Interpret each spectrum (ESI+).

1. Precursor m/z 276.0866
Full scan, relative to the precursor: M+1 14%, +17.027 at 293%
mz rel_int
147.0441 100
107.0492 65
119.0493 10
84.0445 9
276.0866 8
Ion formula C14H14NO5+; adduct and structure open. Confidence 0.98. RT = 88 s CE 32.
Assigned peaks: 276.0866 = C14H14NO5+ precursor; 147.0441 = C9H7O2+; 119.0493 = C8H7O+; 107.0492 = C7H7O+; 84.0445 = C4H6NO+
Chance of each structure for C14H15NO6 [M+H-H2O]+: O=C(O)CCC(NC(=O)C=Cc1ccc(O)cc1)C(=O)O: 0.11; O=C(O)C1CCC(=O)N1C(Cc1ccc(O)cc1)C(=O)O (in silico): 0.03; not listed: 0.86

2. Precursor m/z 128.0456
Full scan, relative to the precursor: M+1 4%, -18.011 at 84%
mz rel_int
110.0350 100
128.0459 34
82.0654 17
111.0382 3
Likely formula C4H5N3O2 ([M+H]+, ion C4H6N3O2+). Confidence 0.99. RT = 90 s CE 32.
Assigned peaks: 128.0459 = C4H6N3O2+ precursor; 110.0350 = C4H4N3O+
Chance of each structure for C4H5N3O2 [M+H]+: 4-amino-1H-imidazole-5-carboxylic acid, Nc1nc[nH]c1C(=O)O: 0.06; 5-amino-1H-pyrazole-4-carboxylic acid, Nc1[nH]ncc1C(=O)O: 0.04; not listed: 0.90

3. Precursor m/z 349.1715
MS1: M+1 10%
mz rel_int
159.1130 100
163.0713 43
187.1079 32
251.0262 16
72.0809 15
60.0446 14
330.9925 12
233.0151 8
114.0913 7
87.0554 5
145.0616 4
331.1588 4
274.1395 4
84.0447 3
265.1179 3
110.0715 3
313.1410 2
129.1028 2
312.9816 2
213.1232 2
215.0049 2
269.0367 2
Likely formula C13H24N4O7 ([M+H]+, ion C13H25N4O7+). Confidence 1.00. RT = 86 s CE 32.
Assigned peaks: 187.1079 = C8H15N2O3+; 163.0713 = C5H11N2O4+; 159.1130 = C7H15N2O2+; 145.0616 = C5H9N2O3+; 114.0913 = C6H12NO+; 87.0554 = C3H7N2O+; 72.0809 = C4H10N+; 60.0446 = C2H6NO+
Chance of each structure for C13H24N4O7 [M+H]+: CC(C)C(NC(=O)C(N)CO)C(=O)NC(CO)C(=O)NCC(=O)O (in silico): 0.20; not listed: 0.80

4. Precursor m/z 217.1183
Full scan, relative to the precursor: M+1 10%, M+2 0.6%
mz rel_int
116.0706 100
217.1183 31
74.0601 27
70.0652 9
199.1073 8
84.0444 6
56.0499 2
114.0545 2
[M+H]+ of H-thr-pro-oh (C9H16N2O4); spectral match. CC(O)C(N)C(=O)N1CCCC1C(=O)O. RT = 84 s CE 32.
Assigned peaks: 217.1183 = C9H17N2O4+ precursor; 199.1073 = C9H15N2O3+; 116.0706 = C5H10NO2+ from *N1CCCC1C(=O)O; 114.0545 = C5H8NO2+ from *N1CCCC1C(=O)O; 84.0444 = C4H6NO+; 74.0601 = C3H8NO+; 70.0652 = C4H8N+ pyrrolinium (proline/pyrrolidine immonium); 56.0499 = C3H6N+

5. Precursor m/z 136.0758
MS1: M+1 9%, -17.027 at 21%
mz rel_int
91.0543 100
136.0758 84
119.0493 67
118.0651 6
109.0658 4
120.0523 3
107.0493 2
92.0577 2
Ion formula C8H10NO+; adduct and structure open. Possibly formed in the source. Confidence 1.00. RT = 92 s CE 32.
Assigned peaks: 136.0758 = C8H10NO+ precursor; 119.0493 = C8H7O+; 118.0651 = C8H8N+; 91.0543 = C7H7+

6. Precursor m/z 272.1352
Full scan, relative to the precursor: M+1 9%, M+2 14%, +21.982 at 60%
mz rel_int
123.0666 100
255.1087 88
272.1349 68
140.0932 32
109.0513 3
Ion formula C10H18N5O4+; adduct and structure open. Likely class: Purine nucleosides. Confidence 1.00. RT = 83 s CE 32.
Assigned peaks: 272.1349 = C10H18N5O4+ precursor; 255.1087 = C10H15N4O4+; 140.0932 = C5H10N5+; 123.0666 = C5H7N4+

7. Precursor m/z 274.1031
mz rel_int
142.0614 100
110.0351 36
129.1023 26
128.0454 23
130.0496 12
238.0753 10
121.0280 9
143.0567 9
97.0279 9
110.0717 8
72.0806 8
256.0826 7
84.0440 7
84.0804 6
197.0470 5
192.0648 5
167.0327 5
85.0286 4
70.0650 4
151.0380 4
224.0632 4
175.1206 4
Likely formula C10H15N3O6 ([M+H]+, ion C10H16N3O6+). Confidence 0.96. RT = 92 s CE 32.
Assigned peaks: 142.0614 = C5H8N3O2+; 130.0496 = C5H8NO3+; 129.1023 = C6H13N2O+; 128.0454 = C4H6N3O2+; 121.0280 = C7H5O2+; 110.0717 = C5H8N3+; 110.0351 = C4H4N3O+; 97.0279 = C5H5O2+; 85.0286 = C4H5O2+; 84.0804 = C5H10N+; 84.0440 = C4H6NO+; 72.0806 = C4H10N+; 70.0650 = C4H8N+
Chance of each structure for C10H15N3O6 [M+H]+: COC(=O)c1ncn(C2OC(CO)C(O)C2O)c1N: 0.46; not listed: 0.54

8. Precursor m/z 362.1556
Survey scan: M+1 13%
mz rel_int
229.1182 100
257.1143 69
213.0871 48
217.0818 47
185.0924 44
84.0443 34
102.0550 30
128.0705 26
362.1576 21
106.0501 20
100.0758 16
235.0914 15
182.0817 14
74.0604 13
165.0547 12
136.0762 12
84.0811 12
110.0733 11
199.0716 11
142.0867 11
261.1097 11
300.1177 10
Ion formula probably C14H24N3O8+. Confidence 0.89. RT = 92 s CE 32.
Assigned peaks: 362.1576 = C14H24N3O8+ precursor; 257.1143 = C11H17N2O5+; 229.1182 = C10H17N2O4+; 217.0818 = C8H13N2O5+; 213.0871 = C9H13N2O4+; 199.0716 = C8H11N2O4+; 185.0924 = C8H13N2O3+; 182.0817 = C9H12NO3+; 165.0547 = C9H9O3+; 142.0867 = C7H12NO2+; 136.0762 = C8H10NO+; 128.0705 = C6H10NO2+; 106.0501 = C3H8NO3+; 102.0550 = C4H8NO2+; 100.0758 = C5H10NO+; 84.0811 = C5H10N+; 84.0443 = C4H6NO+; 74.0604 = C3H8NO+
Chance of each structure for C14H23N3O8 [M+H]+: CCC(NC(C)=O)C(=O)NC(CCC(=O)O)C(=O)NC(CO)C(=O)O (in silico): 0.05; CC(=O)NC(C)(C)C(=O)NC(CCC(=O)O)C(=O)NC(CO)C(=O)O (in silico): 0.04; CC1(N(CC(=O)O)CC(=O)O)CN(CC(=O)O)CCN(CC(=O)O)C1: 0.03; not listed: 0.88

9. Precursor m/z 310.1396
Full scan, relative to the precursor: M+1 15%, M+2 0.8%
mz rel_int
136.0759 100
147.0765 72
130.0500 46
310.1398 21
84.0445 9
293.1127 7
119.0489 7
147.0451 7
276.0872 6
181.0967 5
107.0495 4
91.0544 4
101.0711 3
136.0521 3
Ion formula C14H20N3O5+; adduct and structure open. Likely class: Carboxylic acids and derivatives. Confidence 1.00. RT = 91 s CE 32.
Assigned peaks: 310.1398 = C14H20N3O5+ precursor; 293.1127 = C14H17N2O5+; 181.0967 = C9H13N2O2+; 147.0765 = C5H11N2O3+; 147.0451 = C9H7O2+; 136.0759 = C8H10NO+; 130.0500 = C5H8NO3+; 119.0489 = C8H7O+; 107.0495 = C7H7O+; 84.0445 = C4H6NO+

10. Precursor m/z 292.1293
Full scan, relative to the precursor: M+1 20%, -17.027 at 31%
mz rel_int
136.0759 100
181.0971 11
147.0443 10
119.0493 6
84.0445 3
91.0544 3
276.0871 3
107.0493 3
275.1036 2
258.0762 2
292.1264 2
Ion formula C14H18N3O4+; adduct and structure open. Likely class: Carboxylic acids and derivatives. Confidence 1.00. RT = 89 s CE 32.
Assigned peaks: 292.1264 = C14H18N3O4+ precursor; 181.0971 = C9H13N2O2+; 147.0443 = C9H7O2+; 136.0759 = C8H10NO+; 119.0493 = C8H7O+
Chance of each structure: NC(Cc1ccc(O)cc1)C(=O)NC1CCC(=O)NC1=O as [M+H]+: 0.15; tyrosylglutamine, NC(=O)CCC(NC(=O)C(N)Cc1ccc(O)cc1)C(=O)O as [M+H-H2O]+: 0.13; not listed: 0.72

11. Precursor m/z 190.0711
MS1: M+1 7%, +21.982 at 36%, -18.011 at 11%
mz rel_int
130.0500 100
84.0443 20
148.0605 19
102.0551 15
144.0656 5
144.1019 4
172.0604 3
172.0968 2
[M+H]+ of N-acetyl-dl-glutamic acid (C7H11NO5); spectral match. CC(=O)NC(CCC(=O)O)C(=O)O Isomers are not excluded. RT = 91 s CE 32.
Assigned peaks: 172.0604 = C7H10NO4+; 148.0605 = C5H10NO4+; 144.0656 = C6H10NO3+; 130.0500 = C5H8NO3+ from *CC(NC(C)=O)C(=O)O; 102.0551 = C4H8NO2+; 84.0443 = C4H6NO+

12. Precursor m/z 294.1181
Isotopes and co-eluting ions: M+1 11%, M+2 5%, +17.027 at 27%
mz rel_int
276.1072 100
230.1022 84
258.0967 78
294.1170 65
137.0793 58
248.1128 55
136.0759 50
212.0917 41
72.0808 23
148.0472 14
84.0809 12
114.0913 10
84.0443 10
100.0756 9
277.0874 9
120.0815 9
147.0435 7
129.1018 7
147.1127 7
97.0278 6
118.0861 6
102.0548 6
Likely formula C11H19NO8 ([M+H]+, ion C11H20NO8+). Likely class: Carboxylic acids and derivatives. Confidence 0.94. RT = 87 s CE 32.
Assigned peaks: 294.1170 = C11H20NO8+ precursor; 276.1072 = C11H18NO7+; 258.0967 = C11H16NO6+; 248.1128 = C10H18NO6+; 230.1022 = C10H16NO5+; 212.0917 = C10H14NO4+; 147.0435 = C9H7O2+; 136.0759 = C8H10NO+; 120.0815 = C8H10N+; 118.0861 = C5H12NO2+; 114.0913 = C6H12NO+; 102.0548 = C4H8NO2+; 100.0756 = C5H10NO+; 97.0278 = C5H5O2+; 84.0809 = C5H10N+; 84.0443 = C4H6NO+; 72.0808 = C4H10N+
Chance of each structure for C11H19NO8 [M+H]+: CC(C)C(NC(=O)C1OC(O)C(O)C(O)C1O)C(=O)O (in silico): 0.22; not listed: 0.78

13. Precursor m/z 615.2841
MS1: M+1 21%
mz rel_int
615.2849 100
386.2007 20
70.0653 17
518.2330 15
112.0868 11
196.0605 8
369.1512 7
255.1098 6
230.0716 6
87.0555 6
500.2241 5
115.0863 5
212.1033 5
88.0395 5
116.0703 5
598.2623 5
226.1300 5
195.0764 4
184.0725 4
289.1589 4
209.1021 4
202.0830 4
Likely formula C23H38N10O10 ([M+H]+, ion C23H39N10O10+). Likely class: Polypeptides. Confidence 1.00. RT = 84 s CE 32.
Assigned peaks: 615.2849 = C23H39N10O10+ precursor; 518.2330 = C18H32N9O9+; 386.2007 = C11H28N7O8+; 230.0716 = C15H8N3+; 226.1300 = C9H16N5O2+; 212.1033 = C9H14N3O3+; 209.1021 = C8H17O6+; 196.0605 = C9H10NO4+; 195.0764 = C9H11N2O3+; 184.0725 = C7H10N3O3+; 116.0703 = C5H10NO2+; 115.0863 = C5H11N2O+; 112.0868 = C5H10N3+; 88.0395 = C3H6NO2+; 87.0555 = C3H7N2O+; 70.0653 = C4H8N+
Chance of each structure for C23H38N10O10 [M+H]+: NCC(=O)NC(CCCN=C(N)N)C(=O)NCC(=O)NC(CC(=O)O)C(=O)NC(CC(N)=O)C(=O)N1CCCC1C(=O)O: 0.14; N=C(N)NCCCC(NC(=O)C(N)CC(N)=O)C(=O)NC(CC(=O)O)C(=O)NC(CC(N)=O)C(=O)N1CCCC1C(=O)O (in silico): 0.13; not listed: 0.73

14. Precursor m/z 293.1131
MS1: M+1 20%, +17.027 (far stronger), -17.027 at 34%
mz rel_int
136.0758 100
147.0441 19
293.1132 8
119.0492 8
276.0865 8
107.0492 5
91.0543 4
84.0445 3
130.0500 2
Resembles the [M+H]+ spectrum of tyrosyl-proline (NC(Cc1ccc(O)cc1)C(=O)N1CCCC1C(=O)O, m/z 279.1339); the precursor differs by +O -H2. So [M+H]+ of C14H16N2O5. The link is tentative. RT = 88 s CE 32.
Assigned peaks: 293.1132 = C14H17N2O5+ precursor; 276.0865 = C14H14NO5+; 147.0441 = C9H7O2+; 136.0758 = C8H10NO+; 130.0500 = C5H8NO3+; 119.0492 = C8H7O+; 91.0543 = C7H7+; 84.0445 = C4H6NO+

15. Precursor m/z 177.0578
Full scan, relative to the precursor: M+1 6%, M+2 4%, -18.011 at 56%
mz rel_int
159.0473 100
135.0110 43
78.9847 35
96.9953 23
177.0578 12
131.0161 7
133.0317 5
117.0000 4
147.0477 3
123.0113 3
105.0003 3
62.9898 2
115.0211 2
Ion formula probably C7H13O3S+. Confidence 0.83. RT = 84 s CE 32.
Assigned peaks: 177.0578 = C7H13O3S+ precursor; 159.0473 = C7H11O2S+; 135.0110 = C4H7O3S+; 133.0317 = C5H9O2S+; 131.0161 = C5H7O2S+; 117.0000 = C4H5O2S+; 96.9953 = CH5O3S+; 78.9847 = CH3O2S+

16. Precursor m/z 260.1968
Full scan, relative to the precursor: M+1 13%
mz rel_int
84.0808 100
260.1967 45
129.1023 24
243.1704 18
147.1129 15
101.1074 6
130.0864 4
[M+H]+ of H-Lys-Leu-OH (C12H25N3O3); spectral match. C(N)(CCCCN)C(=O)NC(CC(C)C)C(=O)O Isomers are not excluded. RT = 88 s CE 32.
Assigned peaks: 260.1967 = C12H26N3O3+ precursor; 243.1704 = C12H23N2O3+; 147.1129 = C6H15N2O2+; 130.0864 = C6H12NO2+; 129.1023 = C6H13N2O+; 101.1074 = C5H13N2+; 84.0808 = C5H10N+

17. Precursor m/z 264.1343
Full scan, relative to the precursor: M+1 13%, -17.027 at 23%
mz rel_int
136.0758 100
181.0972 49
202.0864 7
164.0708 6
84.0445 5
Likely formula C13H17N3O3 ([M+H]+, ion C13H18N3O3+). Likely class: Carboxylic acids and derivatives. Confidence 0.78. RT = 90 s CE 32.
Assigned peaks: 202.0864 = C12H12NO2+; 181.0972 = C9H13N2O2+; 164.0708 = C9H10NO2+; 136.0758 = C8H10NO+; 84.0445 = C4H6NO+
Chance of each structure for C13H17N3O3 [M+H]+: NC(Cc1ccc(O)cc1)C(=O)NC1CCC(=O)N1 (in silico): 0.10; not listed: 0.90

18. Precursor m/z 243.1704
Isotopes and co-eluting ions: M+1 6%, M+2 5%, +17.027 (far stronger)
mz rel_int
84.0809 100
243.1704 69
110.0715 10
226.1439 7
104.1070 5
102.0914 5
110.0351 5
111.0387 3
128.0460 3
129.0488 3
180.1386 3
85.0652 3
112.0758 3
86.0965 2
Ion formula C12H23N2O3+; adduct and structure open. Likely class: Carboxylic acids and derivatives. Confidence 0.99. Co-elutes with scan 16, which gives this ion as a fragment: possibly formed in the source. RT = 89 s CE 32.
Assigned peaks: 243.1704 = C12H23N2O3+ precursor; 226.1439 = C12H20NO3+; 104.1070 = C5H14NO+; 102.0914 = C5H12NO+; 84.0809 = C5H10N+

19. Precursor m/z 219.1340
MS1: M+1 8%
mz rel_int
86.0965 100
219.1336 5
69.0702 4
Ion formula C9H19N2O4+; adduct and structure open. Likely class: Carboxylic acids and derivatives. Confidence 0.99. RT = 89 s CE 32.
Assigned peaks: 219.1336 = C9H19N2O4+ precursor; 86.0965 = C5H12N+

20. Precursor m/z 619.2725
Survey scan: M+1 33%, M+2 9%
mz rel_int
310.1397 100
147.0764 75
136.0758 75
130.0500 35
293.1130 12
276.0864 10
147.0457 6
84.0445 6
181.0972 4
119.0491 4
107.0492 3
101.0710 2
Ion formula C28H39N6O10+; adduct and structure open. Likely class: Carboxylic acids and derivatives. Confidence 1.00. RT = 88 s CE 32.
Assigned peaks: 310.1397 = C14H20N3O5+; 293.1130 = C14H17N2O5+; 276.0864 = C14H14NO5+; 181.0972 = C9H13N2O2+; 147.0764 = C5H11N2O3+; 136.0758 = C8H10NO+; 130.0500 = C5H8NO3+; 84.0445 = C4H6NO+

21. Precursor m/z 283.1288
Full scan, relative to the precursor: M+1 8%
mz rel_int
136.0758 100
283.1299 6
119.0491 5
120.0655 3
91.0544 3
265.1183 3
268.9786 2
Likely formula C13H18N2O5 ([M+H]+, ion C13H19N2O5+). Likely class: Carboxylic acids and derivatives. Confidence 1.00. RT = 91 s CE 32.
Assigned peaks: 283.1299 = C13H19N2O5+ precursor; 136.0758 = C8H10NO+; 119.0491 = C8H7O+
Chance of each structure for C13H18N2O5 [M+H]+: tyrosylthreonine, CC(O)C(NC(=O)C(N)Cc1ccc(O)cc1)C(=O)O: 0.48; not listed: 0.52

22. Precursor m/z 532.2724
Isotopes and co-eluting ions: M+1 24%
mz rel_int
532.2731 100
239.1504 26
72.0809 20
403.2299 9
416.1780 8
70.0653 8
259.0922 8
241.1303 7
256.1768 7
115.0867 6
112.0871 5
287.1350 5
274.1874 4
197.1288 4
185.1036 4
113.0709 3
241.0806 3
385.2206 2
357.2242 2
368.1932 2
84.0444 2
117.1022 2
Likely formula C21H37N7O9 ([M+H]+, ion C21H38N7O9+). Likely class: Polypeptides. Confidence 1.00. RT = 87 s CE 32.
Assigned peaks: 532.2731 = C21H38N7O9+ precursor; 416.1780 = C16H26N5O8+; 403.2299 = C16H31N6O6+; 385.2206 = C16H29N6O5+; 274.1874 = C11H24N5O3+; 259.0922 = C10H15N2O6+; 256.1768 = C11H22N5O2+; 241.1303 = C10H17N4O3+; 241.0806 = C8H11N5O4+•; 239.1504 = C11H19N4O2+; 197.1288 = C10H17N2O2+; 185.1036 = C7H13N4O2+; 117.1022 = C5H13N2O+; 115.0867 = C5H11N2O+; 113.0709 = C5H9N2O+; 112.0871 = C5H10N3+; 84.0444 = C4H6NO+; 72.0809 = C4H10N+; 70.0653 = C4H8N+
Chance of each structure for C21H37N7O9 [M+H]+: CC(C)C(N)C(=O)NC(CCCNC(=N)N)C(=O)NC(CCC(=O)O)C(=O)NC(CCC(=O)O)C(=O)O (in silico): 0.13; not listed: 0.87

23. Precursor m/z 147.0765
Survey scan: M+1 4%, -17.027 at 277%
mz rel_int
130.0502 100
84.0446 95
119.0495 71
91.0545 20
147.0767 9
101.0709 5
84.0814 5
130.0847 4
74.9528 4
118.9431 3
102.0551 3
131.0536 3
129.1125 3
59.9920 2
Glutamine, NC(=O)CCC(N)C(=O)O; C5H10N2O3, [M+H]+. No standard was run. Likely class: Carboxylic acids and derivatives. Confidence 0.94. RT = 89 s CE 32.
Assigned peaks: 147.0767 = C5H11N2O3+ precursor; 130.0502 = C5H8NO3+; 101.0709 = C4H9N2O+; 84.0446 = C4H6NO+
Chance of each structure for C5H10N2O3 [M+H]+: Glutamine, NC(=O)CCC(N)C(=O)O: 0.94; not listed: 0.06

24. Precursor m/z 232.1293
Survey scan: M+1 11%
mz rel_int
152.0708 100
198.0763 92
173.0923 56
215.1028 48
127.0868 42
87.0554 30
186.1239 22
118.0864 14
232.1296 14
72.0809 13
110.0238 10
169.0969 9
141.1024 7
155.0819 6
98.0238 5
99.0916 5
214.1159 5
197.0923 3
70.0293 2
Likely formula C9H17N3O4 ([M+H]+, ion C9H18N3O4+). Likely class: Carboxylic acids and derivatives. Confidence 0.98. RT = 89 s CE 32.
Assigned peaks: 232.1296 = C9H18N3O4+ precursor; 215.1028 = C9H15N2O4+; 186.1239 = C8H16N3O2+; 173.0923 = C7H13N2O3+; 169.0969 = C8H13N2O2+; 155.0819 = C7H11N2O2+; 152.0708 = C8H10NO2+; 141.1024 = C7H13N2O+; 127.0868 = C6H11N2O+; 118.0864 = C5H12NO2+; 110.0238 = C5H4NO2+; 99.0916 = C5H11N2+; 98.0238 = C4H4NO2+; 87.0554 = C3H7N2O+; 72.0809 = C4H10N+
Chance of each structure for C9H17N3O4 [M+H]+: Asn-Val, CC(C)C(NC(=O)C(N)CC(N)=O)C(=O)O: 0.32; not listed: 0.68

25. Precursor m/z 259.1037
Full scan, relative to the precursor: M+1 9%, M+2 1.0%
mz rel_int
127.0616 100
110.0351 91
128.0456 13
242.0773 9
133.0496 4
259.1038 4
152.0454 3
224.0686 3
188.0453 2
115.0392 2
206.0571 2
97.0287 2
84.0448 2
Level 2: Acadesine | C9H14N4O5 | [M+H]+ | N=C(O)c1ncn(C2OC(CO)C(O)C2O)c1N Regioisomers cannot be ruled out by MS2. (Nucleosides, nucleotides, and analogues > Imidazole ribonucleosides and ribonucleotides). RT = 89 s CE 32.
Assigned peaks: 259.1038 = C9H15N4O5+ precursor; 242.0773 = C9H12N3O5+; 206.0571 = C9H8N3O3+; 188.0453 = C9H6N3O2+; 152.0454 = C6H6N3O2+; 133.0496 = C5H9O4+ from *C1OC(CO)C(O)C1O; 128.0456 = C4H6N3O2+; 127.0616 = C4H7N4O+ from *n1cnc(C(=N)O)c1N; 115.0392 = C5H7O3+; 110.0351 = C4H4N3O+; 97.0287 = C5H5O2+

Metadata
Species: Homo sapiens
Instrument: Thermo Q Exactive HF-X Orbitrap
Study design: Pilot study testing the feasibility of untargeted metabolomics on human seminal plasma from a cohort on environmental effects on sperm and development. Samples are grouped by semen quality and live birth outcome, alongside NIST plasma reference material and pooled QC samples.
Birth outcome: Not-live birth
Material: seminal plasma
Clinical group: low semen quality
This injection: seminal quality: LSQ; chromatography: Reversed phase; Acquity UPLC HSS T3 C18 (100 x 2.1mm, 1.8um)
Study: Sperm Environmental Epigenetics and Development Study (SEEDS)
